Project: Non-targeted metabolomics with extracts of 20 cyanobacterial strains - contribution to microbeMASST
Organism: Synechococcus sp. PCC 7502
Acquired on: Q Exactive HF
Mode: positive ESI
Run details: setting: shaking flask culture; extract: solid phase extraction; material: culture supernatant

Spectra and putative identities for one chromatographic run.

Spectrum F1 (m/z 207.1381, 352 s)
**+++ (> 50 %)** 207.1379 [C13H19O2+ precursor]	189.1274 [C13H17O+ (loss of H2O)]	171.1168 [C13H15+ (loss of 2 H2O)]	163.1118 [C11H15O+ (loss of C2H4O)]
**++ (15–50 %)** 165.1269 [C11H17O+ (loss of C2H2O)]	156.0935 [C12H12+•]	151.0755 [C9H11O2+ (loss of C4H8)]	149.0962 [C10H13O+ (loss of C3H6O)]	147.1169 [C11H15+ (loss of C2H4O2)]	147.0806 [C10H11O+ (loss of C3H8O)]	145.1014 [C11H13+ (loss of C2H6O2)]	137.0963 [C9H13O+ (loss of C4H6O)]	123.0806 [C8H11O+ (loss of C5H8O)]	121.1011 [C9H13+ (loss of C4H6O2)]	119.0860 [C9H11+ (loss of C4H8O2)]	109.0652 [C7H9O+ (loss of C6H10O)]	107.0857 [C8H11+ (loss of C5H8O2)]	105.0704 [C8H9+ (loss of C5H10O2)]
Result: Ion formula C13H19O2+; adduct and structure open.

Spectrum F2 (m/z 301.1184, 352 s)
**+++ (> 50 %)** 241.0970 [C14H13N2O2+ (loss of C2H4O2)]
**++ (15–50 %)** 283.1079 [C16H15N2O3+ (loss of H2O)]	255.1124	240.0902 [C14H12N2O2+•]	229.0976 [C13H13N2O2+ (loss of C3H4O2)]	226.0734 [C13H10N2O2+•]
**+ (≤ 15 %)** 301.1189 [C16H17N2O4+ precursor]	241.1252	227.1178 [C14H15N2O+ (loss of C2H2O3)]	213.1025 [C13H13N2O+ (loss of C3H4O3)]	210.0900	55.0185 [C3H3O+]
Result: Likely formula C16H16N2O4 ([M+H]+, ion C16H17N2O4+).
Structure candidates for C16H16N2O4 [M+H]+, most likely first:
- 14% C=CC1=C(C)C(=CC2=NC(=O)C(CCC(=O)O)=C2C)NC1=O
- 86% other

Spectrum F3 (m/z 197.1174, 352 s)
**+++ (> 50 %)** 197.1162 [C11H17O3+ precursor]	179.1066 [C11H15O2+ (loss of H2O)]
**++ (15–50 %)** 161.0961 [C11H13O+ (loss of 2 H2O)]	135.1169 [C10H15+ (loss of CH2O3)]	133.1012 [C10H13+ (loss of CH2O2 + H2O)]	107.0858 [C8H11+ (loss of C3H6O3)]	93.0707 [C7H9+ (loss of C4H8O3)]
**+ (≤ 15 %)** 151.1121 [C10H15O+ (loss of CH2O2)]	137.0960 [C9H13O+ (loss of C2H4O2)]	123.1172 [C9H15+ (loss of C2H2O3)]	123.0439 [C7H7O2+ (loss of C4H10O)]	119.0858 [C9H11+ (loss of C2H6O3)]	111.0809	109.1018 [C8H13+ (loss of C3H4O3)]	105.0701 [C8H9+ (loss of C3H8O3)]	95.0497 [C6H7O+ (loss of C5H10O2)]	91.0549 [C7H7+ (loss of C4H10O3)]	81.0705 [C6H9+ (loss of C5H8O3)]
Result: [M+H]+, C11H16O3, C1(=O)C=C2C(C)(C)CC(O)CC2(C)O1, Loliolide [level 2]

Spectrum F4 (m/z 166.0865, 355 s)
**+++ (> 50 %)** 148.0757 [C9H10NO+ (loss of H2O)]
**++ (15–50 %)** 166.0863 [C9H12NO2+ precursor]	120.0810 [C8H10N+ (loss of CH2O2)]
**+ (≤ 15 %)** 130.0651 [C9H8N+ (loss of 2 H2O)]	118.0867	103.0546 [C8H7+ (loss of CH5NO2)]	93.0703	79.0548
Result: Likely formula C9H11NO2 ([M+H]+, ion C9H12NO2+).

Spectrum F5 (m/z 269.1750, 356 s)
**+++ (> 50 %)** 269.1736 [C15H25O4+ precursor]	218.9185	165.0912 [C10H13O2+ (loss of C5H12O2)]	151.0754 [C9H11O2+ (loss of C6H14O2)]
**++ (15–50 %)** 251.1644 [C15H23O3+ (loss of H2O)]	233.1553	213.1112	207.1395 [C13H19O2+ (loss of C2H6O2)]	195.1017 [C11H15O3+ (loss of C4H10O)]	191.1442 [C13H19O+ (loss of C2H6O3)]	189.1284 [C13H17O+ (loss of C2H8O3)]	175.1114 [C12H15O+ (loss of C3H10O3)]	147.0796	137.0595 [C8H9O2+ (loss of C7H16O2)]	119.0859 [C9H11+ (loss of C6H14O4)]	95.0495 [C6H7O+ (loss of C9H18O3)]	81.0704 [C6H9+ (loss of C9H16O4)]	71.0497 [C4H7O+ (loss of C11H18O3)]
Result: Ion formula C15H25O4+; adduct and structure open.
Structure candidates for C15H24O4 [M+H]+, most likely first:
- 9% CC1=CC2(CC(C)(C)C1(O)C=CC(C)O)OCCO2
- 4% Dihydro-7-hydroxymyoporone, CC(CCC(=O)c1ccoc1)CC(O)C(O)C(C)C
- 87% other

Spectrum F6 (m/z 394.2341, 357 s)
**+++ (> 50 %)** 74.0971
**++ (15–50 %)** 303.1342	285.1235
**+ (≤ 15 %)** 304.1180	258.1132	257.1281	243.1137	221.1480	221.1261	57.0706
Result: No annotation.

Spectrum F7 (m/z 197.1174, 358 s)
**+++ (> 50 %)** 179.1068 [C11H15O2+ (loss of H2O)]
**++ (15–50 %)** 197.1166 [C11H17O3+ precursor]	151.1118 [C10H15O+ (loss of CH2O2)]	137.0963 [C9H13O+ (loss of C2H4O2)]	135.1170 [C10H15+ (loss of CH2O3)]	133.1015 [C10H13+ (loss of CH2O2 + H2O)]	123.1172 [C9H15+ (loss of C2H2O3)]	109.1016 [C8H13+ (loss of C3H4O3)]	107.0858 [C8H11+ (loss of C3H6O3)]	95.0497 [C6H7O+ (loss of C5H10O2)]
**+ (≤ 15 %)** 161.0962 [C11H13O+ (loss of 2 H2O)]	123.0809 [C8H11O+ (loss of C3H6O2)]	109.0651 [C7H9O+ (loss of C4H8O2)]	95.0861 [C7H11+ (loss of C4H6O3)]	93.0702 [C7H9+ (loss of C4H8O3)]	85.0655 [C5H9O+ (loss of C6H8O2)]	81.0705 [C6H9+ (loss of C5H8O3)]	69.0706 [C5H9+ (loss of C6H8O3)]
Result: Ion formula C11H17O3+; adduct and structure open.

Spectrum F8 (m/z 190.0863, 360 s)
**+++ (> 50 %)** 190.0863 [C11H12NO2+ precursor]	162.0913 [C10H12NO+ (loss of CO)]	121.0650 [C8H9O+ (loss of C3H3NO)]
**++ (15–50 %)** 147.0681 [C9H9NO+•]
**+ (≤ 15 %)** 175.0627	169.0527	169.0359	167.0559	146.0602 [C9H8NO+ (loss of C2H4O)]	145.0648 [C10H9O+ (loss of CH3NO)]	134.0965 [C9H12N+ (loss of C2O2)]	134.0607	133.0527	117.0700 [C9H9+ (loss of C2H3NO2)]	95.0496 [C6H7O+ (loss of C5H5NO)]	93.0701 [C7H9+ (loss of C4H3NO2)]	91.0547 [C7H7+ (loss of C4H5NO2)]	53.0392
Result: Ion formula C11H12NO2+; adduct and structure open.

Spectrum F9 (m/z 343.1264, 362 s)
**+++ (> 50 %)** 325.1161 [C16H18N2NaO4+ (loss of H2O)]
**++ (15–50 %)** 343.1261 [C16H20N2NaO5+ precursor]	281.1260 [C15H18N2NaO2+ (loss of CH2O3)]
**+ (≤ 15 %)** 325.1602	303.3315	299.1420	299.1094	219.0328	214.0928	196.0821	72.0812
Result: Ion formula C16H20N2NaO5+; adduct and structure open. This ion alone may not settle the call.

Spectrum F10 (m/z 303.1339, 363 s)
**+++ (> 50 %)** 285.1233 [C16H17N2O3+ (loss of H2O)]	257.1284 [C15H17N2O2+ (loss of CH2O2)]
**++ (15–50 %)** 243.1129 [C14H15N2O2+ (loss of C2H4O2)]	229.1336 [C14H17N2O+ (loss of C2H2O3)]
**+ (≤ 15 %)** 303.1335 [C16H19N2O4+ precursor]	242.1032	240.1021	239.1186	229.0973 [C13H13N2O2+ (loss of C3H6O2)]	228.0891	227.1179	215.1171	215.0817 [C12H11N2O2+ (loss of C4H8O2)]	214.1251	212.1073 [C14H14NO+ (loss of C2H5NO3)]	200.1104	67.0549
Result: Likely formula C16H18N2O4 ([M+H]+, ion C16H19N2O4+).
Structure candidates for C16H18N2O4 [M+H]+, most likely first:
- 26% C=CC1=C(C)C(=CC2=C(C)C(CCC(=O)O)C(=O)N2)NC1=O
- 26% C=CC1=C(C)C(=O)NC1=CC1=C(C)C(CCC(=O)O)C(=O)N1
- 48% other

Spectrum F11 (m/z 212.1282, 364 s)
**+++ (> 50 %)** 166.1227 [C10H16NO+ (loss of CH2O2)]
**++ (15–50 %)** 212.1276 [C11H18NO3+ precursor]
**+ (≤ 15 %)** 194.1173 [C11H16NO2+ (loss of H2O)]	148.1124	140.1070 [C8H14NO+ (loss of C3H4O2)]	138.1275	123.1170 [C9H15+ (loss of C2H3NO3)]	95.0859	81.0705 [C6H9+ (loss of C5H9NO3)]
Result: Ion formula C11H18NO3+; adduct and structure open.

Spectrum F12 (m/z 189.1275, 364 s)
**+++ (> 50 %)** 189.1274 [C13H17O+ precursor]	147.1169 [C11H15+ (loss of C2H2O)]
**++ (15–50 %)** 171.1169 [C13H15+ (loss of H2O)]	168.0565	156.0936 [C12H12+•]	147.0809 [C10H11O+ (loss of C3H6)]	145.1011 [C11H13+ (loss of C2H4O)]	131.0855 [C10H11+ (loss of C3H6O)]	119.0862 [C9H11+ (loss of C4H6O)]	105.0702 [C8H9+ (loss of C5H8O)]
**+ (≤ 15 %)** 174.1045 [C12H14O+•]	167.0555	161.1333 [C12H17+ (loss of CO)]	161.0958 [C11H13O+ (loss of C2H4)]	143.0859 [C11H11+ (loss of C2H6O)]	133.1017 [C10H13+ (loss of C3H4O)]	107.0857 [C8H11+ (loss of C5H6O)]	72.0815
Result: Ion formula C13H17O+; adduct and structure open.

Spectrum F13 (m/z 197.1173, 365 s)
**+++ (> 50 %)** 179.1067 [C11H15O2+ (loss of H2O)]	109.1015 [C8H13+ (loss of C3H4O3)]
**++ (15–50 %)** 197.1158 [C11H17O3+ precursor]	133.1015 [C10H13+ (loss of CH2O2 + H2O)]	107.0858 [C8H11+ (loss of C3H6O3)]
**+ (≤ 15 %)** 161.0972 [C11H13O+ (loss of 2 H2O)]	151.1120 [C10H15O+ (loss of CH2O2)]	137.0964 [C9H13O+ (loss of C2H4O2)]	135.1166 [C10H15+ (loss of CH2O3)]	127.1120 [C8H15O+ (loss of C3H2O2)]	123.1173 [C9H15+ (loss of C2H2O3)]	95.0495 [C6H7O+ (loss of C5H10O2)]	93.0703 [C7H9+ (loss of C4H8O3)]	85.0653 [C5H9O+ (loss of C6H8O2)]	81.0705 [C6H9+ (loss of C5H8O3)]	71.0496 [C4H7O+ (loss of C7H10O2)]	69.0703 [C5H9+ (loss of C6H8O3)]	67.0549 [C5H7+ (loss of C6H10O3)]
Result: Ion formula C11H17O3+; adduct and structure open.

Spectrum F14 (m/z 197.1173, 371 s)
**+++ (> 50 %)** 109.1016 [C8H13+ (loss of C3H4O3)]
**++ (15–50 %)** 197.1151	179.1067 [C11H15O2+ (loss of H2O)]	161.0962 [C11H13O+ (loss of 2 H2O)]	135.1169 [C10H15+ (loss of CH2O3)]	133.1011 [C10H13+ (loss of CH2O2 + H2O)]	127.1118 [C8H15O+ (loss of C3H2O2)]	107.0860 [C8H11+ (loss of C3H6O3)]
**+ (≤ 15 %)** 151.1122 [C10H15O+ (loss of CH2O2)]	141.0548 [C7H9O3+ (loss of C4H8)]	137.0957 [C9H13O+ (loss of C2H4O2)]	95.0860 [C7H11+ (loss of C4H6O3)]	95.0497 [C6H7O+ (loss of C5H10O2)]	93.0703 [C7H9+ (loss of C4H8O3)]	83.0496 [C5H7O+ (loss of C6H10O2)]	81.0705 [C6H9+ (loss of C5H8O3)]	69.0705 [C5H9+ (loss of C6H8O3)]	57.0705 [C4H9+ (loss of C7H8O3)]
Result: Ion formula C11H17O3+; adduct and structure open.

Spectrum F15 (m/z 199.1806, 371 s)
**+++ (> 50 %)** 74.0970 [C4H12N+ (loss of C7H11NO)]
**++ (15–50 %)** 199.1808 [C11H23N2O+ precursor]	100.0761 [C5H10NO+ (loss of C6H13N)]
**+ (≤ 15 %)** 194.9439	157.1010	107.0855	83.0861 [C6H11+ (loss of C5H12N2O)]	81.0703	72.0450 [C3H6NO+ (loss of C8H17N)]	69.0707	55.0549
Result: Likely formula C11H22N2O ([M+H]+, ion C11H23N2O+). Class: Organic carbonic acids and derivatives.
Structure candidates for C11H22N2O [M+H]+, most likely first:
- 20% 3-cyclohexyl-1,1-diethylurea, CCN(CC)C(=O)NC1CCCCC1
- 80% other

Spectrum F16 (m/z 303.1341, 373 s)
**+++ (> 50 %)** 285.1232	257.1285 [C15H17N2O2+ (loss of CH2O2)]
**++ (15–50 %)** 243.1130 [C14H15N2O2+ (loss of C2H4O2)]	229.1332 [C14H17N2O+ (loss of C2H2O3)]
**+ (≤ 15 %)** 303.1308	242.1044	240.1015	239.1185	229.0971 [C13H13N2O2+ (loss of C3H6O2)]	228.0891	219.2520	215.1187	215.0825 [C12H11N2O2+ (loss of C4H8O2)]	214.1224	212.1082 [C14H14NO+ (loss of C2H5NO3)]
Result: Likely formula C16H18N2O4 ([M+H]+, ion C16H19N2O4+).
Structure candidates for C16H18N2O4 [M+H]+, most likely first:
- 25% C=CC1=C(C)C(=CC2=C(C)C(CCC(=O)O)C(=O)N2)NC1=O
- 25% C=CC1=C(C)C(=O)NC1=CC1=C(C)C(CCC(=O)O)C(=O)N1
- 50% other

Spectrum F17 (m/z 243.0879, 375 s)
**+++ (> 50 %)** 243.0878 [C12H11N4O2+ precursor]
**++ (15–50 %)** 216.0772 [C11H10N3O2+ (loss of HCN)]	172.0871 [C10H10N3+ (loss of C2HNO2)]
**+ (≤ 15 %)** 200.0830 [C11H10N3O+ (loss of HNCO)]	198.0654	146.9737
Result: Best structure, with high confidence: lumichrome, Cc1cc2nc3[nH]c(=O)[nH]c(=O)c3nc2cc1C (C12H10N4O2, [M+H]+).
Structure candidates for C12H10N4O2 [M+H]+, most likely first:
- 94% lumichrome, Cc1cc2nc3[nH]c(=O)[nH]c(=O)c3nc2cc1C
- 6% other

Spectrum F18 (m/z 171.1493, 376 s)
**+++ (> 50 %)** 171.1493 [C9H19N2O+ precursor]	89.0714 [C3H9N2O+ (loss of C6H10)]	72.0450 [C3H6NO+ (loss of C6H13N)]
**++ (15–50 %)** 83.0861 [C6H11+ (loss of C3H8N2O)]
**+ (≤ 15 %)** 156.0935	148.9780	143.0858	56.9655	55.0549 [C4H7+ (loss of C5H12N2O)]
Result: Likely formula C9H18N2O ([M+H]+, ion C9H19N2O+).
Structure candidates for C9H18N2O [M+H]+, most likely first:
- 28% 3-Cyclohexyl-1,1-dimethylurea, CN(C)C(=O)NC1CCCCC1
- 72% other

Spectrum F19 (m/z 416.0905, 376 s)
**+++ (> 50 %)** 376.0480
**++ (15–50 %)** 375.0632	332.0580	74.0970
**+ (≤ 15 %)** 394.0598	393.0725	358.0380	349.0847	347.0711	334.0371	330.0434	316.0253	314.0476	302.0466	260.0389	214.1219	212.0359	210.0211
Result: Unknown.

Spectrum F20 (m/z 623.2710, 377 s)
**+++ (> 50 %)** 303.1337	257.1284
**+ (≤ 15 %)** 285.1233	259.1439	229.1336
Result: Unassigned.

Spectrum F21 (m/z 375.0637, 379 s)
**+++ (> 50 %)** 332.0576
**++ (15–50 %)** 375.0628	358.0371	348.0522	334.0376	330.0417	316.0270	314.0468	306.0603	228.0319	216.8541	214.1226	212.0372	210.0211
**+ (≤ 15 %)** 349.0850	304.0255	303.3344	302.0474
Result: Not annotated.

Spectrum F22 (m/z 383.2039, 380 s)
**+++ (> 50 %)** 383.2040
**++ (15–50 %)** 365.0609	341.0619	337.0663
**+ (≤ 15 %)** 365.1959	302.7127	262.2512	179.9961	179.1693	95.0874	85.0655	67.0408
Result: Not annotated.

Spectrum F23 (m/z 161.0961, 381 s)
**+++ (> 50 %)** 161.0961 [C11H13O+ precursor]	133.0650 [C9H9O+ (loss of C2H4)]
**++ (15–50 %)** 137.9868	133.1012 [C10H13+ (loss of CO)]	119.0856 [C9H11+ (loss of C2H2O)]	114.9715	105.0703 [C8H9+ (loss of C3H4O)]	78.9505
**+ (≤ 15 %)** 143.0858 [C11H11+ (loss of H2O)]	96.9606	91.0547 [C7H7+ (loss of C4H6O)]
Result: Ion formula C11H13O+; adduct and structure open.

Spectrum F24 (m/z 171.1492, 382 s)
**+++ (> 50 %)** 171.1493 [C9H19N2O+ precursor]	89.0715 [C3H9N2O+ (loss of C6H10)]	72.0450 [C3H6NO+ (loss of C6H13N)]
**++ (15–50 %)** 83.0861 [C6H11+ (loss of C3H8N2O)]
**+ (≤ 15 %)** 156.0934	148.9770	141.9703	69.0705	55.0550 [C4H7+ (loss of C5H12N2O)]
Result: Likely formula C9H18N2O ([M+H]+, ion C9H19N2O+).
Structure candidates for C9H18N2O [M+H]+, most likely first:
- 28% 3-Cyclohexyl-1,1-dimethylurea, CN(C)C(=O)NC1CCCCC1
- 72% other

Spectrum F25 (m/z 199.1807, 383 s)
**+++ (> 50 %)** 74.0970 [C4H12N+ (loss of C7H11NO)]
**++ (15–50 %)** 199.1807 [C11H23N2O+ precursor]	100.0761 [C5H10NO+ (loss of C6H13N)]
**+ (≤ 15 %)** 194.9434	157.1009	121.1011	107.0861	93.0706	83.0861 [C6H11+ (loss of C5H12N2O)]	83.0496	72.0450 [C3H6NO+ (loss of C8H17N)]	71.0496	69.0705 [C5H9+ (loss of C6H14N2O)]	55.0550 [C4H7+ (loss of C7H16N2O)]
Result: Likely formula C11H22N2O ([M+H]+, ion C11H23N2O+).
Structure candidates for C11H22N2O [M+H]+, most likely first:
- 20% 3-cyclohexyl-1,1-diethylurea, CCN(CC)C(=O)NC1CCCCC1
- 80% other

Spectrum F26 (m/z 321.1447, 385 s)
**+++ (> 50 %)** 304.1177	258.1124 [C15H16NO3+ (loss of CH5NO2)]	257.1284 [C15H17N2O2+ (loss of CH2O2 + H2O)]
**++ (15–50 %)** 303.1342 [C16H19N2O4+ (loss of H2O)]	286.1071	285.1227	229.1339 [C14H17N2O+ (loss of C2H4O4)]
**+ (≤ 15 %)** 257.1580	243.1122	230.1175 [C14H16NO2+ (loss of C2H5NO3)]	225.0762 [C11H13O5+ (loss of C5H8N2)]	216.1020 [C13H14NO2+ (loss of C3H7NO3)]	214.1222	164.0706 [C9H10NO2+ (loss of C7H11NO3)]	138.0917 [C8H12NO+ (loss of C8H9NO4)]	124.0755 [C7H10NO+ (loss of C9H11NO4)]	122.0613 [C7H8NO+ (loss of C9H13NO4)]	95.0865 [C7H11+]
Result: Ion formula C16H21N2O5+; adduct and structure open.

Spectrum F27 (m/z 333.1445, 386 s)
**+++ (> 50 %)** 273.1234 [C15H17N2O3+ (loss of C2H4O2)]
**++ (15–50 %)** 315.1337	287.1384	272.1161 [C15H16N2O3+•]	255.1130 [C15H15N2O2+ (loss of C2H6O3)]	227.1181 [C14H15N2O+ (loss of C3H6O4)]
**+ (≤ 15 %)** 333.1454 [C17H21N2O5+ precursor]	297.1232	287.0842	269.1277	254.1051 [C15H14N2O2+•]	245.1283 [C14H17N2O2+ (loss of C3H4O3)]	222.8261	213.1027 [C13H13N2O+ (loss of C4H8O4)]	200.0940	199.1232 [C13H15N2+ (loss of C4H6O5)]	199.0880 [C12H11N2O+ (loss of C5H10O4)]	185.1075 [C12H13N2+ (loss of C5H8O5)]
Result: Likely formula C17H20N2O5 ([M+H]+, ion C17H21N2O5+).

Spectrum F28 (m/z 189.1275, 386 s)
**+++ (> 50 %)** 189.1275 [C13H17O+ precursor]	147.1169 [C11H15+ (loss of C2H2O)]
**++ (15–50 %)** 171.1169 [C13H15+ (loss of H2O)]	168.0559	156.0936 [C12H12+•]	145.1013 [C11H13+ (loss of C2H4O)]	131.0859 [C10H11+ (loss of C3H6O)]	119.0858 [C9H11+ (loss of C4H6O)]	105.0702 [C8H9+ (loss of C5H8O)]
**+ (≤ 15 %)** 174.1043	161.1324 [C12H17+ (loss of CO)]	161.0956	147.0806 [C10H11O+ (loss of C3H6)]	143.0856 [C11H11+ (loss of C2H6O)]	109.0651 [C7H9O+ (loss of C6H8)]	107.0858 [C8H11+ (loss of C5H6O)]	95.0496 [C6H7O+ (loss of C7H10)]	91.0547 [C7H7+ (loss of C6H10O)]
Result: Ion formula C13H17O+; adduct and structure open.

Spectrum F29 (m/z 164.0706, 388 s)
**+++ (> 50 %)** 164.0706 [C9H10NO2+ precursor]	136.0758 [C8H10NO+ (loss of CO)]	108.0812 [C7H10N+ (loss of C2O2)]
**++ (15–50 %)** 140.9825	136.1122	119.0860	93.0705 [C7H9+ (loss of C2HNO2)]
**+ (≤ 15 %)** 139.9822	122.0598 [C7H8NO+ (loss of C2H2O)]	121.0888	117.9663	116.9662	95.0860	91.0547 [C7H7+ (loss of C2H3NO2)]	81.9456	81.0703 [C6H9+ (loss of C3HNO2)]	72.9376	55.9352
Result: Ion formula C9H10NO2+; adduct and structure open.
